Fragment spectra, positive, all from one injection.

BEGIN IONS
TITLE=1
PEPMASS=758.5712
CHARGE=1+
758.569 999 C42H81NO8P+ precursor
184.074 55 C5H15NO4P+
747.658 32
608.662 31
177.112 28
747.419 24
751.220 18
600.457 15
97.063 7
END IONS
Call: PC 34:2, C42H80NO8P, [M+H]+; phosphatidylcholine by its class-specific fragments. tR 899 s.

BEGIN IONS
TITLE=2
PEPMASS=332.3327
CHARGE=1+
119.086 999 C9H11+
332.330 555 C23H42N+ precursor
135.118 321 C10H15+
212.237 174 C14H30N+
95.086 137 C7H11+
109.101 132 C8H13+
83.084 113
223.065 113
214.253 96 C14H32N+
153.126 76
301.180 72
301.165 69
60.081 64 C3H10N+
191.181 62 C14H23+
121.102 57 C9H13+
107.071 52
167.140 47
59.048 45
END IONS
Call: Likely formula C23H42N ([M]+, ion C23H42N+). (p = 0.94). tR 908 s.
Ranked candidates for C23H42N [M]+: dodecyl-[(4-ethylphenyl)methyl]-dimethylazanium, CCCCCCCCCCCC[N+](C)(C)Cc1ccc(CC)cc1: 0.48; not listed: 0.52

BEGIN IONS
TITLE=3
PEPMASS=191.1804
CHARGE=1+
191.180 999 C14H23+ precursor
83.086 633 C6H11+
135.116 365
119.088 313
174.068 267
121.102 260 C9H13+ loss of C5H10
149.132 208 C11H17+ loss of C3H6
97.101 175 C7H13+ loss of C7H10
57.071 168 C4H9+
93.072 126
105.033 72
69.067 63
160.988 62
105.069 61
150.090 32
97.965 26
174.112 16
119.143 16
END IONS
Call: Composition C14H23+; not identified further. (p = 0.93). tR 912 s.

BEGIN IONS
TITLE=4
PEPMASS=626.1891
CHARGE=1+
207.067 999 C11H11O4+
237.077 882 C12H13O5+
591.152 451 C31H27O12+ loss of H2O + NH3
399.109 425 C21H19O8+
429.120 384 C22H21O9+
163.040 306 C9H7O3+
385.096 102
188.102 100
193.048 94
577.132 90 C30H25O12+ loss of CH7NO
512.700 77
547.122 66 C29H23O11+ loss of C2H9NO2
225.077 64 C11H13O5+
449.262 62
89.057 54
609.365 53
221.138 52 C10H21O5+
147.103 52
END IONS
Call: Likely formula C31H28O13 ([M+NH4]+, ion C31H32NO13+). (p = 0.91). tR 929 s.
Ranked candidates for C31H28O13 [M+NH4]+: COC(=O)c1ccc(C(=O)OCCOC(=O)c2ccc(C(=O)OCCOC(=O)c3ccc(C(=O)OCCO)cc3)cc2)cc1 (in silico): 0.15; not listed: 0.85

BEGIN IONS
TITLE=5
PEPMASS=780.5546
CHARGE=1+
780.555 999 C42H80NNaO8P+ precursor
721.479 500 C39H71NaO8P+ loss of C3H9N
146.982 403 C2H5NaO4P+
597.488 391
86.096 277 C5H12N+
184.072 108
756.555 73
588.328 57
722.480 52
95.087 52
575.509 51 C40H65NO+•
252.047 49
598.490 47
478.325 44
239.240 43
697.484 39 C39H70O8P+ loss of C3H10NNa
746.478 26
220.141 25
END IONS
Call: Likely formula C42H80NO8P ([M+Na]+, ion C42H80NNaO8P+). (p = 0.95). tR 932 s.

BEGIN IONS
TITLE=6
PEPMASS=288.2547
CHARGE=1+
106.087 999 C4H12NO2+
88.076 607 C4H10NO+
227.202 276 C14H27O2+ loss of C2H7NO
70.066 175 C4H8N+
57.069 80
288.253 66 C16H34NO3+ precursor
191.181 41
213.997 37
123.119 32
95.088 32
67.055 31 C5H7+
165.161 28
271.242 27
231.058 24
135.116 23
270.241 22
55.040 18
81.066 14
END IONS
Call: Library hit: Lauryl diethanolamide; C16H33NO3; [M+H]+; CCCCCCCCCCCC(=O)N(CCO)CCO. Chain isomers are possible. tR 936 s.

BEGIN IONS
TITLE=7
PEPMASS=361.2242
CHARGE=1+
129.019 999 C5H5O4+
185.081 415 C9H13O4+
139.002 104
130.023 49
57.069 46
111.008 41 C5H3O3+
157.016 40
361.229 38
95.086 29
283.203 28
256.261 24
343.207 20
213.076 18
155.104 18
163.109 18
231.985 17
319.031 15
129.075 13
END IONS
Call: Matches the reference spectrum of Tributyl citrate. Formula C18H32O7, ion [M+H]+, structure CCCCOC(=O)CC(O)(CC(=O)OCCCC)C(=O)OCCCC. tR 951 s.

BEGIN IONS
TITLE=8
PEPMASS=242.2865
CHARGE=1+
242.284 999 C16H36N+ precursor
71.086 981 C5H11+
57.071 950 C4H9+
85.102 368 C6H13+
162.054 63
99.118 58
END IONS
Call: Composition C16H36N+; not identified further. Likely class: Organonitrogen compounds. (p = 1.00). tR 956 s.

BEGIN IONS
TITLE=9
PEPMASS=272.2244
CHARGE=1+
90.056 999 C3H8NO2+
57.070 211 C4H9+
95.086 111 C7H11+
109.103 82
97.101 44 C7H13+
67.055 35
71.085 34
110.104 33
85.102 25
83.085 23
183.173 21
255.173 15
91.058 14
90.105 14
81.067 14
173.934 13
237.148 13
END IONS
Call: Composition C15H30NO3+; not identified further. Likely class: Carboxylic acids and derivatives. (p = 1.00). tR 963 s.

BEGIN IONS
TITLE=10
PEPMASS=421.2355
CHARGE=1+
421.235 999 C18H39NaO7P+ precursor
321.144 405 C12H27NaO6P+
146.982 128 C2H5NaO4P+
221.055 106 C6H15NaO5P+
203.047 45
120.967 27
141.086 27
142.938 24
266.280 22
86.096 21
377.206 18 C16H35NaO6P+ loss of C2H4O
283.265 15
403.019 13
99.023 12
387.285 9
321.356 8
179.034 7
323.094 7
END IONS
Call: Likely formula C18H39O7P ([M+Na]+, ion C18H39NaO7P+). (p = 0.97). tR 963 s.
Ranked candidates for C18H39O7P [M+Na]+: Tri(butoxyethyl)phosphate, CCCCOCCOP(=O)(OCCOCCCC)OCCOCCCC: 0.17; not listed: 0.83

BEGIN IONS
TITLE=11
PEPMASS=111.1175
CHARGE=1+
69.071 999 C5H9+ loss of C3H6
55.054 417 C4H7+ loss of C4H8
57.071 131
71.048 107
83.048 104
69.102 45
57.083 23
83.064 19
70.012 10
END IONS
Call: Composition C8H15+; not identified further. (p = 1.00). tR 983 s.

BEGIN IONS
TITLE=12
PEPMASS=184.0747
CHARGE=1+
184.075 999 C5H15NO4P+ precursor
86.098 619 C5H12N+ loss of H3PO4
124.999 224 C2H6O4P+ loss of C3H9N
166.059 62
71.072 55
109.962 51
60.081 20
END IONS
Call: Composition C5H15NO4P+; not identified further. (p = 1.00). tR 983 s.

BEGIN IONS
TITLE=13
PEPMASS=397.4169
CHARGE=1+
397.418 999 C25H53N2O+ precursor
242.285 157 C16H36N+
130.158 153
57.069 67 C4H9+
71.086 40 C5H11+
240.948 21
198.186 21 C12H24NO+
60.081 14 C3H10N+
332.958 13
84.956 9
380.308 8
317.181 7
END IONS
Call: Likely formula C25H52N2O ([M+H]+, ion C25H53N2O+). (p = 0.96). tR 987 s.
Ranked candidates for C25H52N2O [M+H]+: CCCCCCCCCCCCCCCCNC(=O)NCCCCCCCC (in silico): 0.21; 1,1,3-tris(2-ethylhexyl)urea, CCCCC(CC)CNC(=O)N(CC(CC)CCCC)CC(CC)CCCC: 0.04; not listed: 0.75

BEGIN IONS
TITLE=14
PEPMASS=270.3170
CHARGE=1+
270.316 999 C18H40N+ precursor
57.070 438 C4H9+
71.086 412 C5H11+
85.102 339 C6H13+
83.086 65 C6H11+
69.067 55
159.121 44
121.062 40
56.059 37
238.028 16
161.135 14
67.052 13
239.126 11
253.064 8
END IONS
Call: Composition C18H40N+; not identified further. Likely class: Organonitrogen compounds. (p = 1.00). tR 992 s.

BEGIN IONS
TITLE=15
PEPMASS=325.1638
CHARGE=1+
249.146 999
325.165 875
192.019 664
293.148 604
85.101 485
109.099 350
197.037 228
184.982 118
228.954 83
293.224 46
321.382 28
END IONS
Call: No confident match or formula. tR 992 s.

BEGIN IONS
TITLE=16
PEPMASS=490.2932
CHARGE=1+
104.107 999 C5H14NO+
431.219 779 C19H37NaO7P+ loss of C3H9N
490.290 269 C22H46NNaO7P+ precursor
146.979 113
86.095 84
156.988 74
285.248 70
71.075 62
107.070 46 C4H11O3+
233.088 45
212.236 45
306.858 43
370.344 42
334.118 41
415.258 37
395.017 35
263.125 32
439.050 31
END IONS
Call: Lipid LPC 14:0 (C22H46NO7P, [M+Na]+); chains and positions are not fixed. (p = 0.95). tR 1002 s.

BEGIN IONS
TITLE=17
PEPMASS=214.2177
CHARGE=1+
214.218 999 C13H28NO+ precursor
57.070 797 C4H9+
71.085 385 C5H11+
85.101 87 C6H13+
88.078 14
57.915 13
END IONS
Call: Composition C13H28NO+; not identified further. (p = 1.00). tR 1004 s.

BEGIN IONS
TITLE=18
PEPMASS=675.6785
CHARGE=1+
338.344 999 C22H44NO+
321.317 340 C22H41O+
303.305 111 C22H39+
97.102 81 C7H13+
83.085 67 C6H11+
100.076 67 C5H10NO+
304.308 54
69.070 50 C5H9+
268.262 48
71.086 47 C5H11+
111.117 43 C8H15+
125.130 42
125.097 41 C8H13O+
95.083 36
89.061 36
177.162 35
282.280 34
86.056 32
END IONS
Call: Composition C44H87N2O2+; not identified further. (p = 0.98). tR 1013 s.

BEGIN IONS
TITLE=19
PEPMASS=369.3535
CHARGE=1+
147.118 999 C11H15+
161.133 841 C12H17+
369.353 680 C27H45+ precursor
69.069 413 C5H9+
81.071 400 C6H9+
83.086 291 C6H11+
135.119 269
259.240 267
189.163 261
175.148 260 C13H19+
123.118 240 C9H15+
97.102 215 C7H13+
109.102 213 C8H13+
288.007 196
95.086 187 C7H11+
149.133 171 C11H17+
203.177 149
57.068 148
END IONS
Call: Composition C27H45+; not identified further. (p = 1.00). tR 1014 s.

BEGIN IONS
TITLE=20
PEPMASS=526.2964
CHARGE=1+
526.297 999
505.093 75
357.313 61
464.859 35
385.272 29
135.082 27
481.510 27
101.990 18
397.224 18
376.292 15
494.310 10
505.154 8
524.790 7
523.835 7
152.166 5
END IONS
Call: LPE 22:6, C27H44NO7P, [M+H]+; lysophosphatidylethanolamine by its class-specific fragments. tR 1021 s.

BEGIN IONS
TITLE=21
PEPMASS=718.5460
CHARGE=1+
184.075 999 C5H15NO4P+
577.521 603 C37H69O4+
718.556 115
362.933 67
89.059 61
617.559 38
81.070 37
268.161 36
185.073 35
57.069 35
613.578 33
636.800 33
215.065 31
702.371 30
239.239 30
83.085 28
618.536 27
133.087 25
END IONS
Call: Composition C39H77NO8P+; not identified further. (p = 1.00). tR 1022 s.

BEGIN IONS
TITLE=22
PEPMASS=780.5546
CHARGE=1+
780.553 999 C42H80NNaO8P+ precursor
597.485 602
721.480 572 C39H71NaO8P+ loss of C3H9N
146.981 475 C2H5NaO4P+
184.074 241
86.098 193
575.503 91
598.498 85
722.481 66
81.068 62
153.125 49 C8H18NaO+
524.308 31
109.100 29
185.081 27 C9H13O4+
576.497 27
721.199 22
441.242 22
184.109 21
END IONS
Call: Composition C42H80NNaO8P+; not identified further. (p = 0.99). tR 1028 s.

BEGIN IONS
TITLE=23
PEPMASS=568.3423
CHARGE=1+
184.075 999 C5H15NO4P+
104.108 908 C5H14NO+
568.344 486 C30H51NO7P+ precursor
83.062 271
550.331 138 C30H49NO6P+ loss of H2O
86.095 113
166.066 76 C12H8N+
258.106 76
168.045 63 C11H6NO+
199.032 41
227.058 39
58.064 34
185.133 29
124.998 26
320.205 25
523.247 24
551.333 24
343.193 23
END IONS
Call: LPC 22:6, C30H50NO7P, [M+H]+; lysophosphatidylcholine by its class-specific fragments. tR 1029 s.

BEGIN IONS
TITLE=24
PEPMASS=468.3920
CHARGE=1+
89.060 999
133.087 984
283.175 572 C12H27O7+
177.112 376
281.268 145
195.124 117 C8H19O5+
58.065 106
57.068 95
135.082 85
131.070 81 C6H11O3+
355.344 76
111.082 71
400.396 70
115.057 63
221.133 57
112.112 57
159.080 50 C11H11O+
251.274 46 C18H35+
END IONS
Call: Likely formula C24H50O7 ([M+NH4]+, ion C24H54NO7+). (p = 0.93). tR 1035 s.
Ranked candidates for C24H50O7 [M+NH4]+: Hexaethylene glycol monododecyl ether, CCCCCCCCCCCCOCCOCCOCCOCCOCCOCCO: 0.12; CCCCCCCCCCC(C)OCCOCCOCCOCCOCCOCCO (in silico): 0.06; CCCCCCCC(CCCC)OCCOCCOCCOCCOCCOCCO: 0.04; not listed: 0.78

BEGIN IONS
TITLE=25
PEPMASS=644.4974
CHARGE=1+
133.086 999 C6H13O3+
89.060 594 C4H9O2+
459.282 247 C20H43O11+
177.115 233 C11H15NO+•
134.088 87
221.136 75
304.755 72
87.043 69 C4H7O2+
59.049 58 C3H7O+
415.257 58 C18H39O10+
484.373 55
99.118 55
478.328 49
231.077 45
57.068 45
131.067 40
327.202 32
291.159 32
END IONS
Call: Composition C32H70NO11+; not identified further. Likely class: Organooxygen compounds. (p = 0.96). tR 1042 s.

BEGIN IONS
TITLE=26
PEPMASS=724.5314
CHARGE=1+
361.275 999 C23H37O3+
364.262 295
121.103 276
203.179 248 C15H23+
133.099 182
91.054 125 C7H7+
95.084 122
67.051 118
131.086 106 C10H11+
171.113 105
542.484 101
149.096 101 C10H13O+
175.112 99 C12H15O+
81.068 98
89.057 98
109.104 97
85.066 97 C5H9O+
266.283 83
END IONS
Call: Composition C41H75NO7P+; not identified further. (p = 1.00). tR 1055 s.

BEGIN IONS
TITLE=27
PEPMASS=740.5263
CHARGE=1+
740.526 999 C41H75NO8P+ precursor
599.502 81 C39H67O4+
694.898 6
726.679 5
END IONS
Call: Composition C41H75NO8P+; not identified further. Likely class: Glycerophospholipids. (p = 0.92). tR 1055 s.

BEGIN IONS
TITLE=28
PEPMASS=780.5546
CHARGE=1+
184.075 999 C12H10NO+
780.555 812 C42H80NNaO8P+ precursor
597.490 362
146.983 304
721.479 269 C39H71NaO8P+ loss of C3H9N
86.097 200 C5H12N+
575.502 152
185.078 116
598.490 74
722.473 66 C38H70NNaO8P+ loss of C4H10
95.084 64
147.987 63
756.547 52
55.056 46
206.054 40
754.530 40
133.099 36
597.549 34
END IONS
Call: Composition C42H80NNaO8P+; not identified further. Likely class: Glycerophospholipids. (p = 0.99). tR 1059 s.

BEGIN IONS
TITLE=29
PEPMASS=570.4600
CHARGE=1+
133.086 999 C6H13O3+
89.060 844 C4H9O2+
371.227 420 C16H35O9+
177.113 418 C8H17O4+
570.460 103 C29H64NO9+ precursor
265.165 79 C12H25O6+
433.202 63
410.866 62
59.048 58
91.073 51
175.096 51
135.098 40
339.130 35
85.102 32
295.194 31
174.034 29
283.172 28
327.193 25
END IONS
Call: Likely formula C29H60O9 ([M+NH4]+, ion C29H64NO9+). (p = 0.92). tR 1065 s.
Ranked candidates for C29H60O9 [M+NH4]+: CCCCCCCCCCCC(C)OCCOCCOCCOCCOCCOCCOCCOCCO: 0.26; CCCCCCCCCCCCCOCCOCCOCCOCCOCCOCCOCCOCCO: 0.14; CCCCCCCCCCC(CC)OCCOCCOCCOCCOCCOCCOCCOCCO (in silico): 0.04; CCCCCCC(CCCCCC)OCCOCCOCCOCCOCCOCCOCCOCCO (in silico): 0.03; not listed: 0.53

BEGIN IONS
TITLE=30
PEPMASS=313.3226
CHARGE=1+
130.160 999 C8H20N+
313.323 239 C19H41N2O+ precursor
267.164 184
57.071 162 C4H9+
156.140 157
100.076 80 C5H10NO+
74.096 76 C4H12N+
85.102 49 C6H13+
230.912 16
300.959 15
131.160 12
END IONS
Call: Likely formula C19H40N2O ([M+H]+, ion C19H41N2O+). Likely class: Organic carbonic acids and derivatives. (p = 0.97). tR 1065 s.
Ranked candidates for C19H40N2O [M+H]+: 1,1-dibutyl-3-decylurea, CCCCCCCCCCNC(=O)N(CCCC)CCCC: 0.28; not listed: 0.72

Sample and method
Mass spectrometer: 6545 Q-TOF LC/MS
Study design: Bronchoalveolar lavage fluid from mice with or without induced acute respiratory distress syndrome (ARDS) was profiled by untargeted metabolomics. ARDS mice were treated with engineered extracellular vesicles carrying IL10 or IL4, compared with LPS-only and sham groups and healthy controls.
Preparation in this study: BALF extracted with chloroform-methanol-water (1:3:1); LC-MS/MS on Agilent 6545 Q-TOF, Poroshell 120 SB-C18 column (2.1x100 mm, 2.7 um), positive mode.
Run type: pooled QC
Data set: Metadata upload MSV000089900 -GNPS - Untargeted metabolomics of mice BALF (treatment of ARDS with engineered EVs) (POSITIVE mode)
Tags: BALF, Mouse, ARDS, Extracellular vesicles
